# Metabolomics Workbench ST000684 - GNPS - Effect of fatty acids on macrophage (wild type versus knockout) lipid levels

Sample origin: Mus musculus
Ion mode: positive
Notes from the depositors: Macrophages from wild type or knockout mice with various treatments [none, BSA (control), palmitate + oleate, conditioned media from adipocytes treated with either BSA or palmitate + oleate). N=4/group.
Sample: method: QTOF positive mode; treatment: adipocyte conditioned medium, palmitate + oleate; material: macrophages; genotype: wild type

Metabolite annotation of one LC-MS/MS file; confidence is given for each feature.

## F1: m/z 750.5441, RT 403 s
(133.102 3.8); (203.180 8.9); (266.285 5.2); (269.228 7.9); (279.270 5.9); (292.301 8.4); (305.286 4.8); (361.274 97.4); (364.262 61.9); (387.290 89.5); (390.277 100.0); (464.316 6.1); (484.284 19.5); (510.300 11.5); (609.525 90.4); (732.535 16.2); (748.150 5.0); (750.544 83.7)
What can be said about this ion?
Likely formula C43H76NO7P ([M+H]+, ion C43H77NO7P+). Likely class: Glycerophospholipids. (p = 0.97).
Annotated peaks: 750.544: C43H77NO7P+ (precursor); 732.535: C43H75NO6P+ loss of H2O; 609.525: C41H69O3+ loss of C2H8NO4P; 510.300: C27H45NO6P+; 484.284: C25H43NO6P+; 464.316: C23H47NO6P+; 387.290: C25H39O3+; 361.274: C23H37O3+; 292.301: C20H38N+; 269.228: C20H29+; 266.285: C18H36N+; 203.180: C15H23+

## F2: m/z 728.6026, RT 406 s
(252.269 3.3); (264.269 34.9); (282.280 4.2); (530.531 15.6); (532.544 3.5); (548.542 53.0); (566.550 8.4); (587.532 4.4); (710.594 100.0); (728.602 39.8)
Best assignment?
Fragments are those of a hexosylceramide. Mass fits HexCer 18:1;O2/18:0, C42H81NO8, as [M+H]+.
Annotated peaks: 728.602: C42H82NO8+ (precursor); 710.594: C42H80NO7+ loss of H2O; 566.550: C36H72NO3+ loss of C6H10O5; 548.542: C36H70NO2+ loss of C6H12O6; 530.531: C36H68NO+ loss of C6H14O7; 282.280: C18H36NO+; 264.269: C18H34N+

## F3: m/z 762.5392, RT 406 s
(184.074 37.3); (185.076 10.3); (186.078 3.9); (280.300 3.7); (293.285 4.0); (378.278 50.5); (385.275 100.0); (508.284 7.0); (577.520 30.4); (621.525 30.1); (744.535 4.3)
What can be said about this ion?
Ion formula C44H77NO7P+; adduct and structure open. Likely class: Glycerophospholipids. (p = 1.00).
Annotated peaks: 744.535: C44H75NO6P+ loss of H2O; 621.525: C42H69O3+ loss of C2H8NO4P; 577.520: C37H69O4+ loss of C7H8NO3P; 508.284: C27H43NO6P+; 385.275: C25H37O3+; 184.074: C5H15NO4P+

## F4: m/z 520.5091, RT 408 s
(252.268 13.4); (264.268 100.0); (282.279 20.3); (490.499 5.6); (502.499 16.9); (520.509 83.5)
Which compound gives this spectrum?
Ion formula C34H66NO2+; adduct and structure open. Likely class: Sphingolipids. (p = 1.00).
Annotated peaks: 520.509: C34H66NO2+ (precursor); 502.499: C34H64NO+ loss of H2O; 490.499: C33H64NO+ loss of CH2O; 282.279: C18H36NO+; 264.268: C18H34N+; 252.268: C17H34N+

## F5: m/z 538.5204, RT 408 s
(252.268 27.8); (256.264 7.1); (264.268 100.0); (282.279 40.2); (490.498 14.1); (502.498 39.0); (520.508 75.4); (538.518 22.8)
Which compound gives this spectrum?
Cer 18:1;O2/16:0, C34H67NO3, [M+H]+; ceramide by its class-specific fragments.
Annotated peaks: 538.518: C34H68NO3+ (precursor); 520.508: C34H66NO2+ loss of H2O; 502.498: C34H64NO+ loss of 2 H2O; 490.498: C33H64NO+ loss of CH4O2; 282.279: C18H36NO+; 264.268: C18H34N+; 256.264: C16H34NO+; 252.268: C17H34N+

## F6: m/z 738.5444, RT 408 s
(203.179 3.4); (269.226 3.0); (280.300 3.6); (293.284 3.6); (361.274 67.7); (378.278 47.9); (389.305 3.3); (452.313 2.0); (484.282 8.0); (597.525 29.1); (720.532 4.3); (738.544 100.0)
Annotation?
Likely formula C42H76NO7P ([M+H]+, ion C42H77NO7P+). Likely class: Glycerophospholipids. (p = 0.99).
Annotated peaks: 738.544: C42H77NO7P+ (precursor); 720.532: C42H75NO6P+ loss of H2O; 597.525: C40H69O3+ loss of C2H8NO4P; 484.282: C25H43NO6P+; 389.305: C25H41O3+; 361.274: C23H37O3+; 293.284: C20H37O+; 280.300: C19H38N+; 269.226: C20H29+; 203.179: C15H23+

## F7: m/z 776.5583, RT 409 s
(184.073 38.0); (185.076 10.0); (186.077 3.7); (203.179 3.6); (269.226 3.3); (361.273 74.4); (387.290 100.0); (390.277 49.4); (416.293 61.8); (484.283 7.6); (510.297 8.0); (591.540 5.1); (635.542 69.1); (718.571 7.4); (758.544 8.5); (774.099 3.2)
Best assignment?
Ion formula C45H79NO7P+; adduct and structure open. Likely class: Glycerophospholipids. (p = 0.99).
Annotated peaks: 758.544: C45H77NO6P+ loss of H2O; 635.542: C43H71O3+ loss of C2H8NO4P; 510.297: C27H45NO6P+; 484.283: C25H43NO6P+; 387.290: C25H39O3+; 361.273: C23H37O3+; 184.073: C5H15NO4P+

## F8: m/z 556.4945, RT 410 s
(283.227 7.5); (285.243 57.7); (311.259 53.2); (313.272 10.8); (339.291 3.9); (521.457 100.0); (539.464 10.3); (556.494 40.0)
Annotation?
diacylglycerol; DG 14:0_16:1; C33H62O5; [M+NH4]+. Chain lengths come from the fragments; sn-positions and double-bond positions are open.
Annotated peaks: 556.494: C33H66NO5+ (precursor); 539.464: C33H63O5+ loss of NH3; 521.457: C33H61O4+ loss of H2O + NH3; 313.272: C19H37O3+; 311.259: C19H35O3+; 285.243: C17H33O3+; 283.227: C17H31O3+

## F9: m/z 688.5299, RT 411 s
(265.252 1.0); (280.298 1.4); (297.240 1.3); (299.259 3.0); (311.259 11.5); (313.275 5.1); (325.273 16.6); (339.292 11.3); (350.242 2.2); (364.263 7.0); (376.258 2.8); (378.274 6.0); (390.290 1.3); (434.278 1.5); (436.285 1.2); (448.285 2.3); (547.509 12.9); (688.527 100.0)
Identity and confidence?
Likely formula C38H74NO7P ([M+H]+, ion C38H75NO7P+). Likely class: Glycerophospholipids. (p = 0.97).
Annotated peaks: 688.527: C38H75NO7P+ (precursor); 547.509: C36H67O3+ loss of C2H8NO4P; 448.285: C22H43NO6P+; 339.292: C24H37N+•; 325.273: C20H37O3+; 313.275: C19H37O3+; 311.259: C19H35O3+; 299.259: C18H35O3+; 280.298: C19H38N+; 265.252: C18H33O+

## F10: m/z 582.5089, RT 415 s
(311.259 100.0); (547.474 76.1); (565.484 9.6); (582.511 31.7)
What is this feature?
diacylglycerol; DG 16:1_16:1; C35H64O5; [M+NH4]+.
Annotated peaks: 582.511: C35H68NO5+ (precursor); 565.484: C35H65O5+ loss of NH3; 547.474: C35H63O4+ loss of H2O + NH3; 311.259: C19H35O3+

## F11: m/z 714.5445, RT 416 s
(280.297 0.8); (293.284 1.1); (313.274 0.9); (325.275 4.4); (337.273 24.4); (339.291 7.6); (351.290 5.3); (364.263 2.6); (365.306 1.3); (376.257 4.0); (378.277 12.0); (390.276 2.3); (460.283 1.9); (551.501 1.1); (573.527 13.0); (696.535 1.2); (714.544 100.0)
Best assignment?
Likely formula C40H76NO7P ([M+H]+, ion C40H77NO7P+). Likely class: Glycerophospholipids. (p = 0.96).
Annotated peaks: 714.544: C40H77NO7P+ (precursor); 696.535: C40H75NO6P+ loss of H2O; 573.527: C38H69O3+ loss of C2H8NO4P; 551.501: C35H67O4+ loss of C5H10NO3P; 460.283: C23H43NO6P+; 390.276: C20H41NO4P+; 378.277: C19H41NO4P+; 365.306: C23H41O3+; 351.290: C22H39O3+; 339.291: C21H39O3+; 337.273: C21H37O3+; 325.275: C20H37O3+; 293.284: C20H37O+

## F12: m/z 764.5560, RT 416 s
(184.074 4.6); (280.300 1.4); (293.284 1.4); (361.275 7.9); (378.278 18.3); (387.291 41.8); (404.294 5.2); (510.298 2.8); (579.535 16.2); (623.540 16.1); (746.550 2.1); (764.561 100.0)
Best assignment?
Ion formula C44H79NO7P+; adduct and structure open. (p = 1.00).
Annotated peaks: 764.561: C44H79NO7P+ (precursor); 746.550: C44H77NO6P+ loss of H2O; 623.540: C42H71O3+ loss of C2H8NO4P; 579.535: C37H71O4+ loss of C7H8NO3P; 510.298: C27H45NO6P+; 387.291: C25H39O3+; 361.275: C23H37O3+; 184.074: C5H15NO4P+

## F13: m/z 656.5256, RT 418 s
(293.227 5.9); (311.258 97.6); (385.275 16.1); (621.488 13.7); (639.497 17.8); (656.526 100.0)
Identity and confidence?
[M+NH4]+ of DG 16:1_22:6, C41H66O5 (rule-based lipid annotation). Chain lengths come from the fragments; sn-positions and double-bond positions are open.
Annotated peaks: 656.526: C41H70NO5+ (precursor); 639.497: C41H67O5+ loss of NH3; 621.488: C41H65O4+ loss of H2O + NH3; 385.275: C25H37O3+; 311.258: C19H35O3+; 293.227: C22H29+

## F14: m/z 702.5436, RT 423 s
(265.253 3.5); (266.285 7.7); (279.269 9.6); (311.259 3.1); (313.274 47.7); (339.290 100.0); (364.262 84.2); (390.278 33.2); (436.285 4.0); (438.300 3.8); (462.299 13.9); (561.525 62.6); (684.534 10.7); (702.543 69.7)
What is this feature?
Likely formula C39H76NO7P ([M+H]+, ion C39H77NO7P+). (p = 1.00).
Annotated peaks: 702.543: C39H77NO7P+ (precursor); 684.534: C39H75NO6P+ loss of H2O; 561.525: C37H69O3+ loss of C2H8NO4P; 462.299: C23H45NO6P+; 390.278: C20H41NO4P+; 339.290: C21H39O3+; 313.274: C19H37O3+; 279.269: C19H35O+; 266.285: C18H36N+

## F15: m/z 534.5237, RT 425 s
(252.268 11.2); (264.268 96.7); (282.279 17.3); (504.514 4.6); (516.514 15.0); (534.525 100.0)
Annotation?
Ion formula C35H68NO2+; adduct and structure open. Likely class: Sphingolipids. (p = 1.00).
Annotated peaks: 534.525: C35H68NO2+ (precursor); 516.514: C35H66NO+ loss of H2O; 504.514: C34H66NO+ loss of CH2O; 282.279: C18H36NO+; 264.268: C18H34N+; 252.268: C17H34N+

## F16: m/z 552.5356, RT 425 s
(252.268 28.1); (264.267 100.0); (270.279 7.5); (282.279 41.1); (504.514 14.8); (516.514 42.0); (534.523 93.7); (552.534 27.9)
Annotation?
Fragments are those of a ceramide. Mass fits Cer 18:1;O2/17:0, C35H69NO3, as [M+H]+. Double-bond positions are not determined.
Annotated peaks: 552.534: C35H70NO3+ (precursor); 534.523: C35H68NO2+ loss of H2O; 516.514: C35H66NO+ loss of 2 H2O; 504.514: C34H66NO+ loss of CH4O2; 282.279: C18H36NO+; 270.279: C17H36NO+; 264.267: C18H34N+; 252.268: C17H34N+

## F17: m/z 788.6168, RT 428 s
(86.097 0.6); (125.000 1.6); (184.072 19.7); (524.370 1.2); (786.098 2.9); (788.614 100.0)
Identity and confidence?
PC 36:1, C44H86NO8P, [M+H]+; phosphatidylcholine by its class-specific fragments.
Annotated peaks: 788.614: C44H87NO8P+ (precursor); 524.370: C26H55NO7P+; 184.072: C5H15NO4P+; 125.000: C2H6O4P+

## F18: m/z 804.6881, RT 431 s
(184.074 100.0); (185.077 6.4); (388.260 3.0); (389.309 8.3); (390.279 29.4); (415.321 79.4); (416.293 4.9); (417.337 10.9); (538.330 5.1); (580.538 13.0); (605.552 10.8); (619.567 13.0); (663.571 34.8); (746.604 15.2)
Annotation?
Lipid: PC O-38:0 (C46H94NO7P, [M+H]+).
Annotated peaks: 746.604: C42H85NO7P+ loss of C4H10; 663.571: C38H80O6P+ loss of C8H15NO; 417.337: C27H45O3+; 415.321: C27H43O3+; 184.074: C5H15NO4P+

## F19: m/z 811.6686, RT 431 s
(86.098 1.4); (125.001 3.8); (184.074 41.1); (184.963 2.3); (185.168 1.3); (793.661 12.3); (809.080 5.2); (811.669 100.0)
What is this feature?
[M+H]+ of SM 42:3;O2, C47H91N2O6P (rule-based lipid annotation).
Annotated peaks: 811.669: C47H92N2O6P+ (precursor); 793.661: C47H90N2O5P+ loss of H2O; 184.074: C5H15NO4P+

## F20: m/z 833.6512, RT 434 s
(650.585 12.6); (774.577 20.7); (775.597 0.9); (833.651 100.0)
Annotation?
[M+Na]+ of SM 42:3;O2, C47H91N2O6P. (p = 0.97).
Annotated peaks: 833.651: C47H91N2NaO6P+ (precursor); 775.597: C45H85NaO6P+ loss of C2H6N2; 774.577: C44H82NNaO6P+ loss of C3H9N

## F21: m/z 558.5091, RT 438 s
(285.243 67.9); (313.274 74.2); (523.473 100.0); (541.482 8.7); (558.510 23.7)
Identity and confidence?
diacylglycerol; DG 14:0_16:0; C33H64O5; [M+NH4]+.
Annotated peaks: 558.510: C33H68NO5+ (precursor); 541.482: C33H65O5+ loss of NH3; 523.473: C33H63O4+ loss of H2O + NH3; 313.274: C19H37O3+; 285.243: C17H33O3+

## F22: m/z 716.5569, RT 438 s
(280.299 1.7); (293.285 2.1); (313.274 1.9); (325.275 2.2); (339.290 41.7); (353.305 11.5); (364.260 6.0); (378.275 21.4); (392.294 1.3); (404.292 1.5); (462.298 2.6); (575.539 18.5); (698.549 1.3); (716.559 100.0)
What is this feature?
Likely formula C40H78NO7P ([M+H]+, ion C40H79NO7P+). Likely class: Glycerophospholipids. (p = 0.98).
Annotated peaks: 716.559: C40H79NO7P+ (precursor); 575.539: C38H71O3+ loss of C2H8NO4P; 462.298: C23H45NO6P+; 378.275: C19H41NO4P+; 364.260: C18H39NO4P+; 353.305: C22H41O3+; 339.290: C21H39O3+; 325.275: C20H37O3+; 313.274: C19H37O3+; 293.285: C20H37O+

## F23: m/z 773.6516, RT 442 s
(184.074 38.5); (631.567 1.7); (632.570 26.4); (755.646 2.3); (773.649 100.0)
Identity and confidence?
[M+H]+ of SM 39:1;O2, C44H89N2O6P (rule-based lipid annotation).
Annotated peaks: 773.649: C44H90N2O6P+ (precursor); 755.646: C44H88N2O5P+ loss of H2O; 184.074: C5H15NO4P+

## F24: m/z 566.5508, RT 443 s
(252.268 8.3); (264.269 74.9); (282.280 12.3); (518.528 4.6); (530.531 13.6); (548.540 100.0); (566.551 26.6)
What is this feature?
Head-group and chain ions give ceramide: Cer 18:1;O2/18:0, C36H71NO3, [M+H]+.
Annotated peaks: 566.551: C36H72NO3+ (precursor); 548.540: C36H70NO2+ loss of H2O; 530.531: C36H68NO+ loss of 2 H2O; 518.528: C35H68NO+ loss of CH4O2; 282.280: C18H36NO+; 264.269: C18H34N+; 252.268: C17H34N+

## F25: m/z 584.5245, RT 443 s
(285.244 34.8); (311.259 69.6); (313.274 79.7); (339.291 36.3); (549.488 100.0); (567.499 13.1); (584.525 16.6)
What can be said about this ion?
Level 3: DG 32:1 | C35H66O5 | [M+NH4]+.
Annotated peaks: 584.525: C35H70NO5+ (precursor); 567.499: C35H67O5+ loss of NH3; 549.488: C35H65O4+ loss of H2O + NH3; 339.291: C21H39O3+; 313.274: C19H37O3+; 311.259: C19H35O3+; 285.244: C17H33O3+

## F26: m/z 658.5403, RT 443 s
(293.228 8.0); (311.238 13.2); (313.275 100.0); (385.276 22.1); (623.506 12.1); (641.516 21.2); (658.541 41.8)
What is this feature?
Level 3: DG 16:0_22:6 | C41H68O5 | [M+NH4]+.
Annotated peaks: 658.541: C41H72NO5+ (precursor); 641.516: C41H69O5+ loss of NH3; 623.506: C41H67O4+ loss of H2O + NH3; 385.276: C25H37O3+; 313.275: C19H37O3+; 311.238: C22H31O+; 293.228: C22H29+

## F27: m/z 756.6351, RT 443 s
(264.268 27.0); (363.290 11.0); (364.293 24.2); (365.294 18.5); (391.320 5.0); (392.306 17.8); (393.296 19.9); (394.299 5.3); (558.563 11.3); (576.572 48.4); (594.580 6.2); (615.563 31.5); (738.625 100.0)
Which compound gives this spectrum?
Likely formula C44H85NO8 ([M+H]+, ion C44H86NO8+). Likely class: Sphingolipids. (p = 0.94).
Annotated peaks: 738.625: C44H84NO7+ loss of H2O; 594.580: C38H76NO3+ loss of C6H10O5; 576.572: C38H74NO2+ loss of C6H12O6; 558.563: C38H72NO+ loss of C6H14O7; 392.306: C28H40O+•; 391.320: C25H43O3+; 365.294: C22H39NO3+•; 363.290: C23H39O3+; 264.268: C18H34N+

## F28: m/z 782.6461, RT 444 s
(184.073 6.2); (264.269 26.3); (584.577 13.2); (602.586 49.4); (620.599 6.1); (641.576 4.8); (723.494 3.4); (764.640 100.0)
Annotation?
Likely formula C46H87NO8 ([M+H]+, ion C46H88NO8+). Likely class: Sphingolipids. (p = 0.96).
Annotated peaks: 764.640: C46H86NO7+ loss of H2O; 620.599: C40H78NO3+ loss of C6H10O5; 602.586: C40H76NO2+ loss of C6H12O6; 584.577: C40H74NO+ loss of C6H14O7; 264.269: C18H34N+

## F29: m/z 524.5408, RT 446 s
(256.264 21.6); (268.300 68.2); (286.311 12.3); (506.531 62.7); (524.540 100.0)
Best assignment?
Likely formula C34H69NO2 ([M+H]+, ion C34H70NO2+). (p = 0.99).
Ranked candidates for C34H69NO2 [M+H]+: N-[(2S,3R)-3-hydroxyoctadecan-2-yl]hexadecanamide, CCCCCCCCCCCCCCCC(=O)NC(C)C(O)CCCCCCCCCCCCCCC 0.30; none of these 0.70
Annotated peaks: 524.540: C34H70NO2+ (precursor); 506.531: C34H68NO+ loss of H2O; 286.311: C18H40NO+; 268.300: C18H38N+; 256.264: C16H34NO+
